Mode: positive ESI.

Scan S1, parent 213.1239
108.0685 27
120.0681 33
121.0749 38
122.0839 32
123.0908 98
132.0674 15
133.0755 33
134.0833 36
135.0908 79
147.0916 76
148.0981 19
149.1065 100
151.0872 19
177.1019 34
Ion C10H17N2O3+, likely [M+H]+ of C10H16N2O3; structure open. RT = 129 s.
Fragment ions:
108.0685 C6H8N2+•
120.0681 C7H8N2+•
121.0749 C7H9N2+ (C3H8O3 lost)
122.0839 C7H10N2+•
123.0908 C7H11N2+ (C3H6O3 lost)
132.0674 C8H8N2+•
133.0755 C8H9N2+ (C2H8O3 lost)
134.0833 C8H10N2+•
135.0908 C8H11N2+ (C2H6O3 lost)
147.0916 C9H11N2+ (CH6O3 lost)
149.1065 C9H13N2+ (CH2O2 + H2O lost)
151.0872 C8H11N2O+ (C2H6O2 lost)
177.1019 C10H13N2O+ (2 H2O lost)
Chance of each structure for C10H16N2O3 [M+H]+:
4-(5,6-dimethylpyrazin-2-yl)butane-1,2,3-triol, Cc1ncc(CC(O)C(O)CO)nc1C 0.13
Cc1cnc(C)c(CC(O)C(O)CO)n1 (in silico) 0.06
Cc1cnc(CC(O)C(O)CO)c(C)n1 (in silico) 0.03
not listed 0.78

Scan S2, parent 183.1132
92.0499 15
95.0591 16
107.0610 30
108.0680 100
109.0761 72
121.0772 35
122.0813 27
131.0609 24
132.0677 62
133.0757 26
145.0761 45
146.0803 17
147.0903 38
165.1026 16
Ion C9H15N2O2+, likely [M+H]+ of C9H14N2O2; structure open. RT = 131 s.
Fragment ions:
92.0499 C6H6N+ (C3H9NO2 lost)
95.0591 C5H7N2+ (C4H8O2 lost)
107.0610 C6H7N2+ (C3H8O2 lost)
108.0680 C6H8N2+•
109.0761 C6H9N2+ (C3H6O2 lost)
121.0772 C7H9N2+ (C2H6O2 lost)
131.0609 C8H7N2+ (CH8O2 lost)
132.0677 C8H8N2+•
133.0757 C8H9N2+ (CH6O2 lost)
165.1026 C9H13N2O+ (H2O lost)

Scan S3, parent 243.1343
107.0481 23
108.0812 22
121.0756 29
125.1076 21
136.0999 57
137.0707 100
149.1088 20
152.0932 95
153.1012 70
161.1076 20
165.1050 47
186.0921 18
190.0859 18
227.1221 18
Ion formula C11H19N2O4+; adduct and structure open. Another ion of the same compound would help confirm this. RT = 131 s.
Fragment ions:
107.0481 C7H7O+ (C4H12N2O3 lost)
108.0812 C7H10N+ (C4H9NO4 lost)
121.0756 C7H9N2+ (C4H10O4 lost)
125.1076 C7H13N2+ (C4H6O4 lost)
136.0999 C8H12N2+•
137.0707 C7H9N2O+ (C4H10O3 lost)
152.0932 C8H12N2O+•
153.1012 C8H13N2O+ (C3H6O3 lost)
161.1076 C10H13N2+ (CH6O4 lost)
190.0859 C11H12NO2+ (2 H2O + NH3 lost)

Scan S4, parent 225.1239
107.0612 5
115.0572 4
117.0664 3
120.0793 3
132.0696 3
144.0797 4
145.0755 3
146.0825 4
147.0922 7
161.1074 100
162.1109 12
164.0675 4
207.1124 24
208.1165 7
Ion C11H17N2O3+, likely [M+H]+ of C11H16N2O3; structure open. RT = 132 s.
Fragment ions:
107.0612 C6H7N2+ (C5H10O3 lost)
147.0922 C9H11N2+ (C2H6O3 lost)
161.1074 C10H13N2+ (CH2O2 + H2O lost)
207.1124 C11H15N2O2+ (H2O lost)

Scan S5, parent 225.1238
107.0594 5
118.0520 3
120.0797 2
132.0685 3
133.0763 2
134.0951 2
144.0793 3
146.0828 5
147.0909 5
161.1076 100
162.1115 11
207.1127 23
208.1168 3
Ion C11H17N2O3+, likely [M+H]+ of C11H16N2O3; structure open. RT = 132 s.
Fragment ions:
107.0594 C6H7N2+ (C5H10O3 lost)
147.0909 C9H11N2+ (C2H6O3 lost)
161.1076 C10H13N2+ (CH2O2 + H2O lost)
207.1127 C11H15N2O2+ (H2O lost)

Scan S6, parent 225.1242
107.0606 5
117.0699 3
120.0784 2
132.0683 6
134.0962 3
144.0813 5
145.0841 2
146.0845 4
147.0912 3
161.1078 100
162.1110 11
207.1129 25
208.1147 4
Ion C11H17N2O3+, likely [M+H]+ of C11H16N2O3; structure open. RT = 134 s.
Fragment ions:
107.0606 C6H7N2+ (C5H10O3 lost)
144.0813 C10H10N+ (CH7NO3 lost)
161.1078 C10H13N2+ (CH2O2 + H2O lost)
207.1129 C11H15N2O2+ (H2O lost)

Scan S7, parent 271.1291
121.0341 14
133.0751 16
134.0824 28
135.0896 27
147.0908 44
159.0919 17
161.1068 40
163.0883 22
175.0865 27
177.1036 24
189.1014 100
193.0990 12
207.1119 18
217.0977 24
Ion C12H19N2O5+, likely [M+H]+ of C12H18N2O5; structure open. RT = 137 s.
Fragment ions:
133.0751 C8H9N2+ (C4H10O5 lost)
147.0908 C9H11N2+ (C3H8O5 lost)
159.0919 C10H11N2+ (C2H8O5 lost)
161.1068 C10H13N2+ (C2H6O5 lost)
175.0865 C10H11N2O+ (C2H8O4 lost)
189.1014 C11H13N2O+ (CH6O4 lost)
207.1119 C11H15N2O2+ (CH2O2 + H2O lost)
217.0977 C12H13N2O2+ (3 H2O lost)

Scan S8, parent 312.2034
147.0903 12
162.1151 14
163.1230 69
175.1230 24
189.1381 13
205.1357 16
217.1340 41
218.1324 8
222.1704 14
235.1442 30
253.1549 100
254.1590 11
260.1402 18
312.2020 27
Ion formula probably C14H26N5O3+. RT = 140 s.
Fragment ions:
147.0903 C9H11N2+ (C5H15N3O3 lost)
162.1151 C10H14N2+•
163.1230 C10H15N2+ (C4H11N3O3 lost)
175.1230 C11H15N2+ (C3H11N3O3 lost)
189.1381 C12H17N2+ (C2H9N3O3 lost)
217.1340 C13H17N2O+ (CH9N3O2 lost)
222.1704 C11H20N5+ (C3H6O3 lost)
235.1442 C13H19N2O2+ (CH7N3O lost)
253.1549 C13H21N2O3+ (CH5N3 lost)
312.2020 C14H26N5O3+ (precursor)

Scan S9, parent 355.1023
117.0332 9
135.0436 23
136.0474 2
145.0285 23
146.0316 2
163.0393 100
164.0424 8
Neutral formula C16H18O9 ([M+H]+); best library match Chlorogenic Acid, SMILES O=C(C=Cc1ccc(O)c(O)c1)OC1CC(O)(C(=O)O)CC(O)C1O. The spectrum does not separate it from Cryptochlorogenic acid (O=C(C=Cc1ccc(O)c(O)c1)OC1C(O)CC(O)(C(=O)O)CC1O). RT = 147 s.
Fragment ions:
117.0332 C8H5O+
135.0436 C8H7O2+
145.0285 C9H5O2+
163.0393 C9H7O3+ (C7H12O6 lost)

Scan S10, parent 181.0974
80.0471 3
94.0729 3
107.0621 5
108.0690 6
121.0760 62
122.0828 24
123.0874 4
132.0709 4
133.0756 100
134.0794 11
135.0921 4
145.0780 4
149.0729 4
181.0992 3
Ion formula C9H13N2O2+; adduct and structure open. RT = 151 s.
Fragment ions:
121.0760 C7H9N2+ (C2H4O2 lost)
122.0828 C7H10N2+•
133.0756 C8H9N2+ (CH4O2 lost)
135.0921 C8H11N2+ (CH2O2 lost)

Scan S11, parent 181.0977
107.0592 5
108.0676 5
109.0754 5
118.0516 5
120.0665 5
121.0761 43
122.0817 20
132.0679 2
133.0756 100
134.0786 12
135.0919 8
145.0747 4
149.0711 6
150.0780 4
Ion formula C9H13N2O2+; adduct and structure open. RT = 151 s.
Fragment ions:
107.0592 C6H7N2+ (C3H6O2 lost)
109.0754 C6H9N2+ (C3H4O2 lost)
121.0761 C7H9N2+ (C2H4O2 lost)
133.0756 C8H9N2+ (CH4O2 lost)
135.0919 C8H11N2+ (CH2O2 lost)
149.0711 C8H9N2O+ (CH4O lost)

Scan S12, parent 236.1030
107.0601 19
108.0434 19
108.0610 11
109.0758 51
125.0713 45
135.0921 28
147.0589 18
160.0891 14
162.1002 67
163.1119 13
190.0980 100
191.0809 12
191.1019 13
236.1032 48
Ion C11H14N3O3+, likely [M+H]+ of C11H13N3O3; structure open. RT = 152 s.
Fragment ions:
107.0601 C6H7N2+ (C5H7NO3 lost)
108.0434 C6H6NO+ (C5H8N2O2 lost)
109.0758 C6H9N2+ (C5H5NO3 lost)
125.0713 C6H9N2O+ (C5H5NO2 lost)
135.0921 C8H11N2+ (C3H3NO3 lost)
190.0980 C10H12N3O+ (CH2O2 lost)
191.0809 C10H11N2O2+ (CH3NO lost)
236.1032 C11H14N3O3+ (precursor)

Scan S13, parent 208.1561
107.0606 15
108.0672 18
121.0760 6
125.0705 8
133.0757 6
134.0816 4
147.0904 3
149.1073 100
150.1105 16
Ion C10H18N5+, likely [M+H]+ of C10H17N5; structure open. RT = 164 s.
Fragment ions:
107.0606 C6H7N2+ (C4H11N3 lost)
108.0672 C6H8N2+•
121.0760 C7H9N2+ (C3H9N3 lost)
133.0757 C8H9N2+ (C2H9N3 lost)
149.1073 C9H13N2+ (CH5N3 lost)

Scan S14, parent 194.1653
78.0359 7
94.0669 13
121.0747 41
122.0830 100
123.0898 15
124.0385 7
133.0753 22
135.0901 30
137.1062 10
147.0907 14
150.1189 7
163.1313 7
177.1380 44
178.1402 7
Ion C11H20N3+, likely [M+H]+ of C11H19N3; structure open. RT = 198 s.
Fragment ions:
121.0747 C7H9N2+ (C4H11N lost)
122.0830 C7H10N2+•
137.1062 C8H13N2+ (C3H7N lost)
177.1380 C11H17N2+ (NH3 lost)

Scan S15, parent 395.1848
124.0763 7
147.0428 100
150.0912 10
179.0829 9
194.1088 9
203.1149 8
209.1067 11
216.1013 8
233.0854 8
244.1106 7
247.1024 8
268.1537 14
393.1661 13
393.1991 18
No confident match or formula. RT = 205 s

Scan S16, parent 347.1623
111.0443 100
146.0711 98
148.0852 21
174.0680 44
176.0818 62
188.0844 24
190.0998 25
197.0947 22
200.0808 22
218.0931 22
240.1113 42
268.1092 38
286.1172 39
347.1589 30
No annotation. RT = 212 s

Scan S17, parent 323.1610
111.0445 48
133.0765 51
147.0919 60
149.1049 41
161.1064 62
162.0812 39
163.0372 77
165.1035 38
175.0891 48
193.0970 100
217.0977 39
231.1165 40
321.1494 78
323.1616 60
Unassigned. RT = 213 s

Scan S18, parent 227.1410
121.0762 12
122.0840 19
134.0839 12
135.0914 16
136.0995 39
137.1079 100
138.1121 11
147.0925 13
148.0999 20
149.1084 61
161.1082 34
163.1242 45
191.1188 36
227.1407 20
Ion C11H19N2O3+, likely [M+H]+ of C11H18N2O3; structure open. RT = 220 s.
Fragment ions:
121.0762 C7H9N2+ (C4H10O3 lost)
122.0840 C7H10N2+•
134.0839 C8H10N2+•
135.0914 C8H11N2+ (C3H8O3 lost)
136.0995 C8H12N2+•
137.1079 C8H13N2+ (C3H6O3 lost)
147.0925 C9H11N2+ (C2H8O3 lost)
148.0999 C9H12N2+•
149.1084 C9H13N2+ (C2H6O3 lost)
161.1082 C10H13N2+ (CH6O3 lost)
191.1188 C11H15N2O+ (2 H2O lost)
227.1407 C11H19N2O3+ (precursor)

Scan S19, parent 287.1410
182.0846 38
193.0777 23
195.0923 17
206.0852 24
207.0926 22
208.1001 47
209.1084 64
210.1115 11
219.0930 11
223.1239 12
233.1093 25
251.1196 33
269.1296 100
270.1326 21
Ion C16H19N2O3+, likely [M+H]+ of C16H18N2O3; structure open. RT = 256 s.
Fragment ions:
182.0846 C12H10N2+•
195.0923 C13H11N2+ (C3H8O3 lost)
206.0852 C14H10N2+•
207.0926 C14H11N2+ (C2H8O3 lost)
208.1001 C14H12N2+•
209.1084 C14H13N2+ (C2H6O3 lost)
219.0930 C15H11N2+ (CH8O3 lost)
223.1239 C15H15N2+ (CH2O2 + H2O lost)
251.1196 C16H15N2O+ (2 H2O lost)
269.1296 C16H17N2O2+ (H2O lost)
Chance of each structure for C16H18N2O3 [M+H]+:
5-(9H-pyrido[3,4-b]indol-1-yl)pentane-1,2,5-triol, OCC(O)CCC(O)c1nccc2c1[nH]c1ccccc12 (in silico) 0.07
CC(C(O)CO)C(O)c1nccc2c1[nH]c1ccccc12 (in silico) 0.05
OCC(O)C(O)CCc1nccc2c1[nH]c1ccccc12 (in silico) 0.03
not listed 0.85

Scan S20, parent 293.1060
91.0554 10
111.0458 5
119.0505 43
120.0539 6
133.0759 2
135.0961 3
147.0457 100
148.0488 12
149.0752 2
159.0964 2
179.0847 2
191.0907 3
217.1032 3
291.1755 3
Not annotated. RT = 271 s

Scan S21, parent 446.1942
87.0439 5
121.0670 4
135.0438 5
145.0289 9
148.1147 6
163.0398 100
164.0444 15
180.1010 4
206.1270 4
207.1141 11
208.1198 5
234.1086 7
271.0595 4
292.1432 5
No confident match or formula. RT = 278 s

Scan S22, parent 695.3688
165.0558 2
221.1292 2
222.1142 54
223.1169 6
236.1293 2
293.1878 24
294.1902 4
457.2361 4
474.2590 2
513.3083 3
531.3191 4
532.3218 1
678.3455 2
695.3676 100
Ion C37H51N4O9+, likely [M+H]+ of C37H50N4O9; structure open. Likely class: Phenols. RT = 287 s.
Fragment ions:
221.1292 C12H17N2O2+
222.1142 C15H14N2+•
695.3676 C37H51N4O9+ (precursor)
Chance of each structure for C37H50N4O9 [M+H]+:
NCCCN(CCCCN(CCCNC(=O)CCc1ccc(O)c(O)c1)C(=O)CCc1ccc(O)c(O)c1)C(=O)CCc1ccc(O)c(O)c1 0.19
O=C(CCc1ccc(O)c(O)c1)NCCCNCCCCN(CCCNC(=O)CCc1ccc(O)c(O)c1)C(=O)CCc1ccc(O)c(O)c1 (in silico) 0.19
not listed 0.62

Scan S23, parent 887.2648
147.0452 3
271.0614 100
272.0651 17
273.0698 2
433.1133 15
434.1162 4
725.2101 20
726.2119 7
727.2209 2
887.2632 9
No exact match. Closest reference: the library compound, COc1cc(-c2[o+]c3cccc(OC4OC(CO)C(O)C(O)C4O)c3cc2OC2OC(COC3OC(C)C(OC(=O)C=Cc4ccc(O)cc4)C(O)C3O)C(O)C(O)C2O)cc(O)c1O ([M]+ 917.2710), shifted by -30.0106 (-CH2O). Ion formula C42H47O21+. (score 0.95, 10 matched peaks). RT = 288 s.
Fragment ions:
271.0614 C15H11O5+
433.1133 C21H21O10+
727.2209 C36H39O16+ (C6H8O5 lost)
887.2632 C42H47O21+ (precursor)

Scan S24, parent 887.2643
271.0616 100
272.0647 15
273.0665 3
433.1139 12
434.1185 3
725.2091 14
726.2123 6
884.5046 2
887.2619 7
Ion C42H47O21+, likely [M]+ of C42H47O21; structure open. RT = 292 s.
Fragment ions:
271.0616 C15H11O5+
433.1139 C21H21O10+
725.2091 C36H37O16+ (C6H10O5 lost)
887.2619 C42H47O21+ (precursor)
Chance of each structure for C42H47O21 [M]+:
Pelargonidin 3-(4'''-p-coumarylrutinoside)-5-glucoside, CC1OC(OCC2OC(Oc3cc4c(OC5OC(CO)C(O)C(O)C5O)cc(O)cc4[o+]c3-c3ccc(O)cc3)C(O)C(O)C2O)C(O)C(O)C1OC(=O)C=Cc1ccc(O)cc1 0.46
not listed 0.54

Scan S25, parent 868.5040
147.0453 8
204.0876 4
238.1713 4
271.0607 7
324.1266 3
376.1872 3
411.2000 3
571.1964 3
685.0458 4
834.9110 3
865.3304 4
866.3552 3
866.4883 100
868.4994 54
No annotation. RT = 317 s

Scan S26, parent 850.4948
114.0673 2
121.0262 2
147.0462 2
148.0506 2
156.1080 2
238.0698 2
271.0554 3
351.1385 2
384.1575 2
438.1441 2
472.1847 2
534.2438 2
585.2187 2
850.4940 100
No confident match or formula. RT = 323 s

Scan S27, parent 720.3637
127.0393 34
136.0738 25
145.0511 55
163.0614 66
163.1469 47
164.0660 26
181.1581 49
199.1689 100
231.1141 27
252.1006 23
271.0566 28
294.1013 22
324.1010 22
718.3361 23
Not annotated. RT = 328 s

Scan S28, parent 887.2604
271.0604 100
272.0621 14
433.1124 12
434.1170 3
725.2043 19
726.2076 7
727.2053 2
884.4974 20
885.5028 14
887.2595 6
Ion C42H47O21+, likely [M]+ of C42H47O21; structure open. RT = 329 s.
Fragment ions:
271.0604 C15H11O5+
433.1124 C21H21O10+
725.2043 C36H37O16+ (C6H10O5 lost)
887.2595 C42H47O21+ (precursor)
Chance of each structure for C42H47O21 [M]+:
Pelargonidin 3-(4'''-p-coumarylrutinoside)-5-glucoside, CC1OC(OCC2OC(Oc3cc4c(OC5OC(CO)C(O)C(O)C5O)cc(O)cc4[o+]c3-c3ccc(O)cc3)C(O)C(O)C2O)C(O)C(O)C1OC(=O)C=Cc1ccc(O)cc1 0.46
not listed 0.54

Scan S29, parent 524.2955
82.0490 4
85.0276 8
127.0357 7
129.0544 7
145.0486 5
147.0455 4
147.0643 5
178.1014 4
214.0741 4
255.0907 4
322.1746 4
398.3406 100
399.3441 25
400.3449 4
No confident match or formula. RT = 334 s

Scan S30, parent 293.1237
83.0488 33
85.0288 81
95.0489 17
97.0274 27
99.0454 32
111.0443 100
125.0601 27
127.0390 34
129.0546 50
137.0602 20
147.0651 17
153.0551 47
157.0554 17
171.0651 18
Ion formula C12H21O8+; adduct and structure open. RT = 343 s.
Fragment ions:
83.0488 C5H7O+
85.0288 C4H5O2+
95.0489 C6H7O+ (C6H14O7 lost)
97.0274 C5H5O2+ (C7H16O6 lost)
111.0443 C6H7O2+ (C6H14O6 lost)
125.0601 C7H9O2+ (C5H12O6 lost)
127.0390 C6H7O3+ (C6H14O5 lost)
129.0546 C6H9O3+ (C6H12O5 lost)
137.0602 C8H9O2+ (C4H12O6 lost)
147.0651 C6H11O4+ (C6H10O4 lost)
153.0551 C8H9O3+ (C4H12O5 lost)
171.0651 C8H11O4+ (C4H10O4 lost)

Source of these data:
Species: Solanum tuberosum
Instrument: maXis Impact
Flesh color: Red
Material: potato tuber
Method: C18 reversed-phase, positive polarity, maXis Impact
Treatment: Chips
Strain: All Red
Dataset: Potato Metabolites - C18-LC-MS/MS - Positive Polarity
